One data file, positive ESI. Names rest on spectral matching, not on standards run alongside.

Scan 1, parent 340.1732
(147.1156, 6) "C11H15+" | (161.0947, 12) "C11H13O+" | (166.0849, 9) "C9H12NO2+" | (175.1102, 25) "C12H15O+" | (179.1051, 6) "C11H15O2+" | (202.1208, 18) "C13H16NO+" | (203.1049, 23) "C13H15O2+" | (205.1205, 7) "C13H17O2+"
(207.1361, 15) "C13H19O2+" | (230.1155, 9) "C14H16NO2+" | (234.1468, 16) "C14H20NO2+" | (235.1308, 6) "C14H19O3+" | (248.1258, 7) "C14H18NO3+" | (262.1414, 17) "C15H20NO3+" | (280.1519, 11) "C15H22NO4+" | (294.1674, 69) "C16H24NO4+"
(308.1466, 10) "C16H22NO5+" | (340.1722, 100) "C17H26NO6+ precursor"
Annotation: Ion C17H26NO6+, likely [M+H]+ of C17H25NO6; structure open. Class: Carboxylic acids and derivatives. Confidence 0.96. RT 4.4 min.

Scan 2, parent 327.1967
(141.0357, 30) "C7H9OS+" | (145.1000, 16) "C11H13+" | (171.0459, 15) "C8H11O2S+" | (173.0617, 15) "C8H13O2S+" | (181.1030, 10) "C11H17S+" | (201.1621, 9) "C15H21+" | (209.0978, 9) "C12H17OS+" | (215.1775, 10) "C16H23+"
(231.0998, 9) | (235.1494, 15) "C15H23S+" | (241.1236, 19) "C13H21O2S+" | (249.1100, 10) | (249.1650, 16) "C16H25S+" | (277.1597, 24) "C17H25OS+" | (295.1700, 11) "C17H27O2S+" | (309.1301, 9)
(309.1856, 39) "C18H29O2S+" | (327.1955, 100) "C18H31O3S+ precursor"
Annotation: Tentative composition C18H31O3S+. Confidence 0.72. RT 4.4 min.

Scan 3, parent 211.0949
(123.0430, 4) | (123.0795, 18) "C8H11O+" | (129.0687, 4) | (133.0637, 9) "C9H9O+" | (137.0585, 7) "C8H9O2+" | (137.0950, 13) "C9H13O+" | (147.0792, 36) "C10H11O+" | (147.1156, 3)
(151.0740, 49) "C9H11O2+" | (151.1104, 5) | (165.0896, 100) "C10H13O2+" | (169.0844, 13) "C9H13O3+" | (175.0739, 10) "C11H11O2+" | (179.0687, 12) "C10H11O3+" | (183.0999, 10) "C10H15O3+" | (193.0842, 58) "C11H13O3+"
(193.1205, 5) | (211.0948, 25) "C11H15O4+ precursor"
Annotation: Ion C11H15O4+, likely [M+H]+ of C11H14O4; structure open. Confidence 0.84. RT 4.4 min.

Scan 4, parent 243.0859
(123.0795, 4) | (137.0586, 1) | (137.0949, 2) | (147.0793, 3) | (151.0741, 4) | (165.0896, 7) | (167.0687, 1) | (169.0844, 3)
(170.0698, 2) "C10H8N3+" | (172.0854, 30) "C10H10N3+" | (183.1000, 3) | (193.0843, 3) | (198.0644, 8) "C11H8N3O+" | (200.0800, 4) "C11H10N3O+" | (211.0948, 3) | (216.0748, 29) "C11H10N3O2+"
(218.0902, 2) | (243.0855, 100) "C12H11N4O2+ precursor"
Annotation: [M+H]+ of C12H10N4O2. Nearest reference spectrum lumichrome, Cc1cc2nc3nc(O)nc(O)c3nc2cc1C; the fit is partial, so an isomer is as likely. Belongs to Pteridines and derivatives. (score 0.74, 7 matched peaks). RT 4.4 min.

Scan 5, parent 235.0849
(133.1000, 1) | (147.0792, 1) | (161.0946, 1) | (175.0739, 1) | (175.0851, 1) | (175.1102, 1) | (179.1049, 1) | (189.0894, 1)
(203.0322, 1) | (206.0820, 16) "C14H10N2+•" | (207.0898, 20) "C14H11N2+" | (217.1203, 1) | (235.0844, 100) "C15H11N2O+ precursor"
Annotation: Ion C15H11N2O+, likely [M+H]+ of C15H10N2O; structure open. Confidence 0.98. RT 4.4 min.

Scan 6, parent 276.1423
(139.0741, 3) | (153.0532, 8) | (167.0688, 100) "C9H11O3+" | (171.1001, 2) | (181.0843, 1) | (227.0894, 18) "C11H15O5+" | (231.1105, 2) | (241.1049, 11) "C12H17O5+"
Annotation: Ion C12H22NO6+, likely [M+NH4]+ of C12H18O6; structure open. Confidence 0.99. RT 4.4 min.

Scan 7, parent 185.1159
(121.0637, 7) "C8H9O+" | (121.1001, 30) "C9H13+" | (123.0794, 6) "C8H11O+" | (125.0585, 6) "C7H9O2+" | (125.0950, 6) "C8H13O+" | (129.0687, 2) | (131.0843, 15) "C10H11+" | (139.0741, 15) "C8H11O2+"
(139.1105, 9) "C9H15O+" | (140.9944, 2) | (149.0583, 3) | (149.0947, 100) "C10H13O+" | (153.0530, 4) | (155.0323, 3) | (167.0687, 7) | (167.1050, 56) "C10H15O2+"
(171.0272, 5) | (185.1151, 5) "C10H17O3+ precursor"
Annotation: The ion is C10H17O3+. Confidence 1.00. RT 4.4 min.

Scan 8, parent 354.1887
(138.0902, 5) "C8H12NO+" | (155.1052, 6) "C9H15O2+" | (216.1364, 5) "C14H18NO+" | (248.1620, 5) "C15H22NO2+" | (262.1405, 6) | (276.1194, 7) | (294.1302, 6) "C15H20NO5+" | (294.1673, 14) "C16H24NO4+"
(304.1149, 5) | (308.1829, 74) "C17H26NO4+" | (319.1509, 6) "C18H23O5+" | (322.1259, 13) | (322.1613, 7) "C17H24NO5+" | (336.1411, 11) | (336.2138, 6) | (337.1255, 5)
(337.1613, 6) "C18H25O6+" | (354.1875, 100) "C18H28NO6+ precursor"
Annotation: The ion is C18H28NO6+. Confidence 0.98. RT 4.4 min.

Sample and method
Listed for the study as a whole: Synechococcus, environmental samples
Instrument: Orbitrap Fusion
Preparation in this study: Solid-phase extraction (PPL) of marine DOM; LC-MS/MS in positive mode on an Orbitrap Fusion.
This injection: method: positive mode MS2, Orbitrap Fusion; material: algal extract diluted in marine DOM
Data set: DOM Interlab-LCMS 2021 - lab20
Tags: DOM, Inter-Lab study
